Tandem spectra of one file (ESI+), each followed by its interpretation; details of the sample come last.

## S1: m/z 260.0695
(95.060 10) "C5H7N2+ loss of C4H7NO4S", (109.075 2) "C6H9N2+ loss of C3H5NO4S", (111.055 9) "C5H7N2O+ loss of C4H7NO3S", (152.081 5) "C7H10N3O+ loss of C2H4O3S", (196.107 3) "C9H14N3O2+ loss of O2S"
(200.048 47) "C7H10N3O2S+ loss of C2H4O2", (232.074 3) "C8H14N3O3S+ loss of CO", (232.096 3), (242.077 2), (260.070 100) "C9H14N3O4S+ (precursor)"
ID: Composition C9H14N3O4S+; not identified further. Class: Carboxylic acids and derivatives. Observed at 2.9 min.

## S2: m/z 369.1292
(261.122 3), (275.102 4) "C14H15N2O4+ loss of C2H6O4", (277.079 2), (281.111 2), (289.118 3)
(291.096 6) "C14H15N2O5+ loss of C2H6O3", (305.112 7) "C15H17N2O5+ loss of CH2O2 + H2O", (306.096 4), (307.127 6) "C15H19N2O5+ loss of CH2O3", (309.106 5) "C14H17N2O6+ loss of C2H4O2"
(319.091 10) "C15H15N2O6+ loss of CH6O2", (323.085 3), (323.123 10) "C15H19N2O6+ loss of CH2O2", (324.106 3), (325.137 3)
(333.106 16) "C16H17N2O6+ loss of 2 H2O", (334.092 2), (337.102 10) "C15H17N2O7+ loss of CH4O", (351.084 5), (351.117 100) "C16H19N2O7+ loss of H2O"
(351.155 7), (352.101 5) "C16H18NO8+ loss of NH3", (369.127 97) "C16H21N2O8+ (precursor)"
ID: C16H21N2O8+; most likely C16H20N2O8 as [M+H]+. No structure assigned. Observed at 1.6 min.

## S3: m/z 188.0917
(53.080 2), (59.930 2), (60.044 5) "C2H6NO+ loss of C6H8O3", (83.049 2) "C5H7O+ loss of C3H7NO3", (84.044 17) "C4H6NO+ loss of C4H8O3"
(85.028 20) "C4H5O2+ loss of C4H9NO2", (88.039 2) "C3H6NO2+ loss of C5H8O2", (100.075 2) "C5H10NO+ loss of C3H4O3", (110.059 4) "C6H8NO+ loss of C2H6O3", (111.043 8) "C6H7O2+ loss of C2H7NO2"
(114.970 2), (124.848 2), (126.055 13) "C6H8NO2+ loss of C2H6O2", (128.070 22) "C6H10NO2+ loss of C2H4O2", (129.054 5) "C6H9O3+ loss of C2H5NO"
(140.061 5), (146.080 15) "C6H12NO3+ loss of C2H2O", (152.069 6) "C8H10NO2+ loss of 2 H2O", (156.064 5) "C7H10NO3+ loss of CH4O", (160.038 2)
(160.075 11), (160.086 2), (160.112 4), (163.054 2), (164.049 2)
(164.984 8), (168.056 17), (170.081 15) "C8H12NO3+ loss of H2O", (188.091 100) "C8H14NO4+ (precursor)"
ID: Composition C8H14NO4+; not identified further. Observed at 1.0 min.

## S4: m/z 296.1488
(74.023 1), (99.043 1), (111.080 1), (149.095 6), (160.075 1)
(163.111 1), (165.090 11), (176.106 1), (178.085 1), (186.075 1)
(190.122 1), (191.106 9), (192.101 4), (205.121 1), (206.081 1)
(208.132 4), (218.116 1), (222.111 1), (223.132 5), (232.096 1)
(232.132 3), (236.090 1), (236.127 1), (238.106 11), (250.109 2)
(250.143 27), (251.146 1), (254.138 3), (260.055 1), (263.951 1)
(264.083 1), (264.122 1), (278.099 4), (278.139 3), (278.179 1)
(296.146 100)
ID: Unknown. Observed at 2.7 min.

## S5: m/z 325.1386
(122.070 1), (138.090 1), (152.069 1) "C8H10NO2+ loss of C7H11NO4", (195.959 1), (206.080 1)
(218.115 1), (221.127 1), (224.091 2) "C11H14NO4+ loss of C4H7NO2", (235.142 1) "C13H19N2O2+ loss of C2H2O4", (244.095 1)
(246.109 1), (247.106 1) "C13H15N2O3+ loss of C2H6O3", (251.104 2), (261.083 1), (261.125 2)
(262.106 2) "C14H16NO4+ loss of CH5NO2", (263.101 1), (263.139 3), (264.121 1) "C14H18NO4+ loss of CH3NO2", (265.081 1) "C12H13N2O5+ loss of C3H8O"
(265.117 4) "C13H17N2O4+ loss of C2H4O2", (266.099 1), (275.102 2) "C14H15N2O4+ loss of CH6O2", (279.097 2) "C13H15N2O5+ loss of C2H6O", (279.131 7)
(280.116 3) "C14H18NO5+ loss of CH3NO", (281.147 2) "C14H21N2O4+ loss of CO2", (283.126 1), (289.118 4) "C15H17N2O4+ loss of 2 H2O", (290.100 2) "C15H16NO5+ loss of H2O + NH3"
(293.112 5) "C14H17N2O5+ loss of CH4O", (307.092 5), (307.127 28) "C15H19N2O5+ loss of H2O", (307.164 3), (308.110 5)
(325.137 100) "C15H21N2O6+ (precursor)"
ID: C15H21N2O6+; most likely C15H20N2O6 as [M+H]+. No structure assigned. Observed at 2.2 min.

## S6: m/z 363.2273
(53.062 1), (95.085 1), (99.058 1), (105.069 3) "C8H9+", (109.101 1) "C8H13+"
(109.945 1), (118.049 2) "C4H8NO3+", (119.084 2) "C9H11+", (141.128 1), (201.163 1)
(211.147 1), (229.157 3) "C16H21O+ loss of C4H10N2O3", (245.152 2) "C16H21O2+ loss of C4H10N2O2", (246.184 3) "C16H24NO+ loss of C4H7NO3", (262.177 1)
(303.131 1), (319.200 30) "C18H27N2O3+ loss of C2H4O", (331.125 1), (331.162 1), (342.160 1)
(345.148 3), (345.179 2), (345.215 5) "C20H29N2O3+ loss of H2O", (363.226 100) "C20H31N2O4+ (precursor)"
ID: Tentative composition C20H31N2O4+. Observed at 3.6 min.

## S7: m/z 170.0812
(82.065 2) "C5H8N+ loss of C3H4O3", (83.049 2) "C5H7O+ loss of C3H5NO2", (96.044 1), (96.080 1), (98.060 1) "C5H8NO+ loss of C3H4O2"
(100.075 1) "C5H10NO+ loss of C3H2O2", (110.059 11) "C6H8NO+ loss of C2H4O2", (110.096 2), (111.043 8) "C6H7O2+ loss of C2H5NO", (114.054 1)
(124.075 4) "C7H10NO+ loss of CH2O2", (124.968 1), (125.059 1), (126.054 2) "C6H8NO2+ loss of C2H4O", (128.070 28) "C6H10NO2+ loss of C2H2O"
(128.951 1), (138.054 27) "C7H8NO2+ loss of CH4O", (138.091 6), (142.086 3) "C7H12NO2+ loss of CO", (146.973 2)
(150.895 1), (152.070 11) "C8H10NO2+ loss of H2O", (152.107 2), (153.054 1) "C8H9O3+ loss of NH3", (153.090 2)
(155.083 1), (156.065 5) "C7H10NO3+ loss of CH2", (164.984 1), (170.081 100) "C8H12NO3+ (precursor)"
ID: Composition C8H12NO3+; not identified further. Observed at 1.4 min.

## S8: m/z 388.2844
(306.124 1), (326.282 1) "C23H36N+ loss of CH2O3", (370.273 1) "C24H36NO2+ loss of H2O", (388.282 100) "C24H38NO3+ (precursor)"
ID: Composition C24H38NO3+; not identified further. Observed at 4.6 min.

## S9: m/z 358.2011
(140.106 1), (148.111 25) "C10H14N+", (149.114 1), (257.116 1), (326.173 1)
(358.200 100) "C21H28NO4+ (precursor)"
ID: Composition C21H28NO4+; not identified further. Observed at 4.4 min.

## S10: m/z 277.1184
(88.075 3), (102.090 4), (188.106 3), (190.085 3), (196.096 13) "C10H14NO3+ loss of C4H3NO"
(206.066 8), (214.086 4), (216.101 3), (218.080 6) "C12H12NO3+ loss of C2H5NO", (218.116 2)
(232.059 4) "C12H10NO4+ loss of C2H7N", (232.095 22) "C13H14NO3+ loss of CH3NO", (232.133 4), (233.092 3), (233.128 4) "C13H17N2O2+ loss of CO2"
(234.111 6) "C13H16NO3+ loss of HNCO", (234.148 3), (236.090 3), (242.080 3), (246.074 4)
(246.112 5), (246.131 10), (250.104 7), (260.051 3), (260.090 100) "C14H14NO4+ loss of NH3"
(260.126 9), (261.086 4) "C13H13N2O4+ loss of CH4", (261.123 3)
ID: Tentative composition C14H17N2O4+. Observed at 1.9 min.

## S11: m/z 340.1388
(155.106 5) "C9H15O2+ loss of C7H7NO5", (175.111 14) "C12H15O+ loss of C4H7NO6", (179.105 6), (202.123 5) "C13H16NO+ loss of C3H6O6", (203.106 37) "C13H15O2+ loss of C3H7NO5"
(207.137 14) "C13H19O2+ loss of C3H3NO5", (220.095 6) "C12H14NO3+ loss of C4H8O4", (234.112 9) "C13H16NO3+ loss of C3H6O4", (235.131 15) "C14H19O3+ loss of C2H3NO4", (248.091 7) "C13H14NO4+ loss of C3H8O3"
(248.128 8) "C14H18NO3+ loss of C2H4O4", (250.105 5) "C13H16NO4+ loss of C3H6O3", (262.070 6) "C13H12NO5+ loss of C3H10O2", (262.106 13) "C14H16NO4+ loss of C2H6O3", (262.144 7)
(266.140 7), (276.085 9) "C14H14NO5+ loss of C2H8O2", (276.122 17) "C15H18NO4+ loss of CH2O2 + H2O", (278.138 5) "C15H20NO4+ loss of CH2O3", (280.118 20) "C14H18NO5+ loss of C2H4O2"
(280.157 7), (290.102 11) "C15H16NO5+ loss of CH6O2", (294.098 8), (294.133 24) "C15H20NO5+ loss of CH2O2", (294.169 24)
(304.082 6), (304.117 18) "C16H18NO5+ loss of 2 H2O", (304.153 6), (308.078 5), (308.113 21) "C15H18NO6+ loss of CH4O"
(308.147 21), (322.091 37), (322.128 64) "C16H20NO6+ loss of H2O", (322.165 21), (322.201 8)
(340.138 100) "C16H22NO7+ (precursor)"
ID: Composition C16H22NO7+; not identified further. Observed at 3.2 min.

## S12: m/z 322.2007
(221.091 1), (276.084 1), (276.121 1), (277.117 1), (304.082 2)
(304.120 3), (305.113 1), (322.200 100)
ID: Not annotated. Observed at 2.1 min.

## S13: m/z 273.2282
(70.065 4) "C4H8N+", (113.070 4) "C5H9N2O+ loss of C8H20N2O", (130.097 1) "C5H12N3O+ loss of C8H17NO", (185.096 1), (196.169 13) "C12H22NO+ loss of CH7N3O"
(199.111 2), (213.089 2), (213.126 2), (227.104 3), (227.140 2)
(231.102 1), (231.205 1) "C12H27N2O2+ loss of CH2N2", (239.174 12), (242.105 2), (243.113 1)
(245.118 2), (245.127 1), (255.103 1), (255.139 1), (255.217 6) "C13H27N4O+ loss of H2O"
(256.201 8) "C13H26N3O2+ loss of NH3", (273.227 100) "C13H29N4O2+ (precursor)"
ID: Composition C13H29N4O2+; not identified further. Observed at 4.2 min.
Structure candidates for C13H28N4O2 [M+H]+, most likely first: CCCCCCCNC(CCCNC(=N)N)C(=O)O 0.33 | CCCCCC(C)NC(CCCNC(=N)N)C(=O)O 0.11 | other 0.56

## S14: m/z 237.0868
(119.033 5) "C4H7O4+ loss of C7H6N2", (146.059 100) "C9H8NO+ loss of C2H5NO3", (159.064 24) "C7H11O4+ loss of C4H2N2", (219.076 6) "C11H11N2O3+ loss of H2O", (219.114 4)
(237.088 28) "C11H13N2O4+ (precursor)"
ID: Composition C11H13N2O4+; not identified further. Observed at 0.9 min.
Structure candidates for C11H12N2O4 [M+H]+, most likely first: 3-(3-hydroxy-2-oxo-2,3-dihydro-1H-indol-3-yl)-alanine, NC(CC1(O)C(=O)Nc2ccccc21)C(=O)O 0.34 | O=C(O)C(Cc1c[nH]c2ccc(O)cc12)NO 0.06 | Formylkynurenine, NC(CC(=O)c1ccccc1NC=O)C(=O)O 0.04 | other 0.56

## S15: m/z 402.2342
(84.044 32) "C4H6NO+", (86.096 26) "C5H12N+", (101.070 14) "C4H9N2O+", (128.081 19) "C5H10N3O+", (129.065 56) "C5H9N2O2+"
(146.092 38) "C5H12N3O2+", (146.117 100) "C7H16NO2+", (195.075 16) "C9H11N2O3+", (211.118 69) "C9H15N4O2+ loss of C8H17NO4", (212.103 47) "C9H14N3O3+ loss of C8H18N2O3"
(223.070 12), (239.113 81) "C10H15N4O3+ loss of C7H17NO3", (240.097 86) "C10H14N3O4+ loss of C7H18N2O2", (256.163 16) "C12H22N3O3+ loss of C5H10N2O3", (257.122 18)
(257.148 59) "C12H21N2O4+ loss of C5H11N3O2", (265.081 12), (304.262 14), (308.160 32) "C15H22N3O4+ loss of C2H10N2O2", (321.094 13)
(342.103 10), (342.146 11), (352.099 11), (356.116 15), (356.162 17)
(357.141 11), (358.136 10), (367.096 13), (367.196 27) "C17H27N4O5+ loss of H2O + NH3", (370.103 10)
(374.165 10), (384.113 12), (384.153 37), (384.188 12), (384.227 61)
(385.139 13)
ID: C17H32N5O6+; most likely C17H31N5O6 as [M+H]+. No structure assigned. Class: Polypeptides. Observed at 3.0 min.
Structure candidates for C17H31N5O6 [M+H]+, most likely first: COC(=O)C(CC(C)C)NC(=O)C(CCC(N)=O)NC(=O)C(N)CCC(N)=O (in silico) 0.07 | CCC(C)C(NC(=O)C(CCC(N)=O)NC(=O)C(N)CCC(N)=O)C(=O)OC (in silico) 0.05 | other 0.88

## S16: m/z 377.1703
(317.148 6) "C17H21N2O4+ loss of C2H4O2", (345.143 39) "C18H21N2O5+ loss of CH4O", (359.119 2), (359.158 5) "C19H23N2O5+ loss of H2O", (359.200 4)
(377.168 100) "C19H25N2O6+ (precursor)"
ID: C19H25N2O6+; most likely C19H24N2O6 as [M+H]+. No structure assigned. Observed at 3.5 min.

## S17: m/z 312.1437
(74.023 3) "C2H4NO2+", (138.091 2) "C8H12NO+ loss of C7H10O5", (140.106 5) "C8H14NO+ loss of C7H8O5", (165.090 5) "C10H13O2+ loss of C5H9NO4", (175.075 8) "C11H11O2+ loss of C4H11NO4"
(175.111 4) "C12H15O+ loss of C3H7NO5", (179.106 3) "C11H15O2+ loss of C4H7NO4", (192.101 2) "C11H14NO2+ loss of C4H8O4", (193.122 2) "C12H17O2+ loss of C3H5NO4", (202.086 2) "C12H12NO2+ loss of C3H10O4"
(203.106 8) "C13H15O2+ loss of C2H7NO4", (206.117 3) "C12H16NO2+ loss of C3H6O4", (207.101 16) "C12H15O3+ loss of C3H7NO3", (220.096 2) "C12H14NO3+ loss of C3H8O3", (221.116 2) "C13H17O3+ loss of C2H5NO3"
(224.128 2) "C12H18NO3+ loss of C3H4O3", (234.076 2) "C12H12NO4+ loss of C3H10O2", (234.112 6) "C13H16NO3+ loss of C2H6O3", (235.132 3) "C14H19O3+ loss of CH3NO3", (238.106 6) "C12H16NO4+ loss of C3H6O2"
(248.091 4) "C13H14NO4+ loss of C2H8O2", (248.127 4) "C14H18NO3+ loss of CH2O2 + H2O", (252.087 2), (252.122 5) "C13H18NO4+ loss of C2H4O2", (262.070 2)
(262.106 7) "C14H16NO4+ loss of CH6O2", (266.100 3) "C13H16NO5+ loss of C2H6O", (266.138 35) "C14H20NO4+ loss of CH2O2", (276.086 3), (276.122 5) "C15H18NO4+ loss of 2 H2O"
(280.081 3), (280.117 20) "C14H18NO5+ loss of CH4O", (294.095 11), (294.132 18) "C15H20NO5+ loss of H2O", (294.175 3)
(312.143 100) "C15H22NO6+ (precursor)"
ID: C15H22NO6+; most likely C15H21NO6 as [M+H]+. No structure assigned. Observed at 3.1 min.
Structure candidates for C15H21NO6 [M+H]+, most likely first: Domoic acid, CC(=CC=CC(C)C(=O)O)C1CNC(C(=O)O)C1CC(=O)O 0.21 | other 0.79

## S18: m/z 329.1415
(61.011 1), (75.026 2) "C3H7S+", (103.021 1), (119.085 3) "C9H11+", (133.101 7) "C10H13+ loss of C6H12O5S"
(143.070 1) "C7H11O3+ loss of C9H14O2S", (143.086 1), (151.111 2) "C10H15O+ loss of C6H10O4S", (157.100 1), (159.116 1)
(161.095 6) "C11H13O+ loss of C5H12O4S", (177.127 2) "C12H17O+ loss of C4H8O4S", (179.106 9) "C11H15O2+ loss of C5H10O3S", (181.104 1) "C11H17S+ loss of C5H8O5", (195.137 2) "C12H19O2+ loss of C4H6O3S"
(196.170 2), (197.117 1), (203.106 3) "C13H15O2+ loss of C3H10O3S", (209.099 7) "C12H17OS+ loss of C4H8O4", (221.116 8) "C13H17O3+ loss of C3H8O2S"
(225.130 2) "C13H21OS+ loss of C3H4O4", (227.109 7) "C12H19O2S+ loss of C4H6O3", (243.140 2) "C13H23O2S+ loss of C3H2O3", (245.119 1), (251.109 1) "C14H19O2S+ loss of C2H6O3"
(255.099 1), (269.092 1), (269.120 34) "C14H21O3S+ loss of C2H4O2", (283.135 2) "C15H23O3S+ loss of CH2O2", (285.151 7) "C15H25O3S+ loss of CO2"
(287.130 2) "C14H23O4S+ loss of C2H2O", (297.181 1), (301.117 1), (311.094 1), (311.128 2)
(329.142 100) "C16H25O5S+ (precursor)"
ID: Formula only (level 4): C16H24O5S, [M+H]+. Observed at 3.0 min.

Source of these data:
Source given for the study: environmental samples
Mass spectrometer: LTQ Orbitrap Elite
Method: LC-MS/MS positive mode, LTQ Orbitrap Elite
Setting: surf zone
Extract: PPL solid-phase extraction
Latitude and longitude as deposited: 32.63 N, 117.14 W
Material: seawater or river water
Study: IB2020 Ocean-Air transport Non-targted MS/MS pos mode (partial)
